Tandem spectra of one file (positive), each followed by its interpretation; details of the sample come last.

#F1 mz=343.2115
{"mz_array": [183.0982,163.0733,105.0313,164.0772,184.0991,181.0849], "intensity_array": [1.00,0.73,0.14,0.11,0.09,0.07], "annotation": ["C8H16NaO3+ loss of C8H16O3","","","","","C10H13O3+ loss of C6H19NaO3"]}
Annotation?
Ion formula C16H32NaO6+; adduct and structure open. Estimated probability 0.97. Elutes at 0.9 min.

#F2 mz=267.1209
{"mz_array": [249.1116,250.1148,187.0771,129.0681,159.0771,189.0899,128.0618,144.0573,157.0639,131.0848], "intensity_array": [1.00,0.18,0.17,0.12,0.09,0.09,0.05,0.05,0.05,0.05], "annotation": ["C14H17O4+ loss of H2O","","","","","C12H13O2+ loss of C2H6O3","","","C11H9O+ loss of C3H10O4","C10H11+ loss of C4H8O5"]}
Best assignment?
Likely formula C14H18O5 ([M+H]+, ion C14H19O5+). Estimated probability 0.91. Elutes at 2.6 min.

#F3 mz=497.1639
{"mz_array": [151.0384,303.0278,313.0906,459.1320,185.0806,295.0792,285.0617,169.0504,215.0244,305.0296], "intensity_array": [1.00,0.28,0.26,0.24,0.21,0.16,0.14,0.14,0.10,0.09], "annotation": ["C8H7O3+","","C14H17O8+ loss of C9H12O4","","C9H13O4+","C14H15O7+","C12H13O8+","","",""]}
Annotation?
Likely formula C23H28O12 ([M+H]+, ion C23H29O12+). Estimated probability 0.98. Elutes at 3.2 min.
Structure candidates for C23H28O12 [M+H]+, most likely first: 0.45 COc1cc(C(=O)OCC2OC(Oc3cc(OC)c(OC)c(OC)c3)C(O)C(O)C2O)ccc1O; 0.55 something else

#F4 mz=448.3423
{"mz_array": [430.3312,431.3342,430.2870,188.0991,161.1325,181.0546,133.0879,166.0904,89.0641,233.1222], "intensity_array": [1.00,0.30,0.14,0.11,0.07,0.06,0.05,0.05,0.05,0.04], "annotation": ["C27H44NO3+ loss of H2O","","","","C12H17+","","","","",""]}
What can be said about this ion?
Ion formula C27H46NO4+; adduct and structure open. Class: Steroids and steroid derivatives. Estimated probability 0.97. Elutes at 3.6 min.

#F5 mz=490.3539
{"mz_array": [490.3511,430.3303,431.3354,273.2210,383.2941,412.3194,472.3443,255.2092,161.1310,159.1162], "intensity_array": [1.00,0.62,0.24,0.20,0.17,0.16,0.12,0.12,0.11,0.10], "annotation": ["C29H48NO5+ precursor","C27H44NO3+ loss of C2H4O2","","C19H29O+","C26H39O2+ loss of C3H9NO3","C27H42NO2+ loss of C2H6O3","","C19H27+","","C12H15+"]}
What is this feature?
Likely formula C29H47NO5 ([M+H]+, ion C29H48NO5+). Class: Steroids and steroid derivatives. Estimated probability 0.93. Elutes at 4.0 min.
Structure candidates for C29H47NO5 [M+H]+, most likely first: 0.15 CC(=O)OC1CC(CO)CNC12OC1CC3C4CCC5CC(O)CCC5(C)C4CCC3(C)C1C2C (in silico); 0.03 CC(=O)OC1CCC2(C)C(CCC3C2CCC2(C)C3CC3OC4(NCC(CO)CC4O)C(C)C32)C1 (in silico); 0.82 something else

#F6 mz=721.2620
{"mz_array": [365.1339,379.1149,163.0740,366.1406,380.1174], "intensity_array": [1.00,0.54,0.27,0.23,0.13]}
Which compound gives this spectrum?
Unknown. Elutes at 5.9 min.

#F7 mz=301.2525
{"mz_array": [95.0487,301.2536,95.0833,89.0228,81.0700,81.0316,135.1167,83.0855,205.1579,93.0704], "intensity_array": [1.00,0.64,0.31,0.28,0.23,0.19,0.19,0.16,0.16,0.16], "annotation": ["C6H7O+","C21H33O+ precursor","","","C6H9+","","C10H15+ loss of C11H18O","C6H11+","C14H21O+ loss of C7H12","C7H9+"]}
Annotation?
Ion formula C21H33O+; adduct and structure open. Estimated probability 0.97. Elutes at 7.1 min.
Structure candidates for C21H32O [M+H]+, most likely first: 0.30 Allylestrenol, C=CCC1(O)CCC2C3CCC4=CCCCC4C3CCC21C; 0.08 CC1(C)CCC2=C1CCC1C2CCC2CC3(CCC21C)CO3; 0.05 CC12CCCC1C1CCC3C(C)(C)C(=O)C=CC3(C)C1CC2; 0.57 something else

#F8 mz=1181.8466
{"mz_array": [411.3616,591.4247,412.3653,592.4280,429.3725], "intensity_array": [1.00,0.41,0.27,0.17,0.10], "annotation": ["C29H47O+","","","","C29H49O2+"]}
Annotation?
Ion formula C70H117O14+; adduct and structure open. Estimated probability 0.92. Elutes at 7.2 min.
Structure candidates for C35H58O7 [2M+H]+, most likely first: 0.30 CCC(CCC(C)C1CCC2C3C(=O)C=C4CC(OC5OC(CO)C(O)C(O)C5O)CCC4(C)C3CCC12C)C(C)C; 0.70 something else

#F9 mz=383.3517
{"mz_array": [109.1001,247.9594,338.3416,339.3425,377.1266,181.0861,83.0864,127.1151,144.0879,143.0032], "intensity_array": [1.00,0.15,0.13,0.12,0.12,0.11,0.10,0.10,0.10,0.08], "annotation": ["C8H13+","","","","","","C6H11+","","",""]}
Best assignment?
Ion formula C24H47O3+; adduct and structure open. Estimated probability 0.91. Elutes at 7.8 min.

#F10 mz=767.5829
{"mz_array": [357.2782,358.2844,749.5780,767.5797,339.2679,375.2851,732.5631,163.1473,714.5436,261.1842], "intensity_array": [1.00,0.29,0.16,0.16,0.10,0.10,0.09,0.09,0.08,0.08], "annotation": ["C24H37O2+","","","C48H79O7+ precursor","C24H35O+","","","C12H19+","","C17H25O2+"]}
What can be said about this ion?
[M+H]+ of C48H78O7: CC(CCC(=O)O)C1CCC2C3C(O)CC4CC(OC(=O)CCC(C)C5CCC6C7CCC8CC(O)CCC8(C)C7CC(O)C56C)CCC4(C)C3CCC12C, or an isomer much like it. Estimated probability 0.90. Elutes at 8.1 min.
Structure candidates for C48H78O7 [M+H]+, most likely first: 0.07 CC(CCC(=O)OC1CCC2(C)C(CCC3C2CC(O)C2(C)C(C(C)CCC(=O)O)CCC32)C1)C1CCC2C3CCC4CC(O)CCC4(C)C3CC(O)C12C; 0.07 CC(CCC(=O)OC1CCC2(C)C(C1)CC(O)C1C2CCC2(C)C(C(C)CCC(=O)O)CCC12)C1CCC2C3C(O)CC4CC(O)CCC4(C)C3CCC12C; 0.03 CC(CCC(=O)O)C1CCC2C3C(O)CC4CC(OC(=O)CCC(C)C5CCC6C7CCC8CC(O)CCC8(C)C7CC(O)C56C)CCC4(C)C3CCC12C; 0.83 something else

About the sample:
Source: Homo sapiens
Mass spectrometer: maXis
Sample metadata: material: feces
Data set: Danone fermentation study
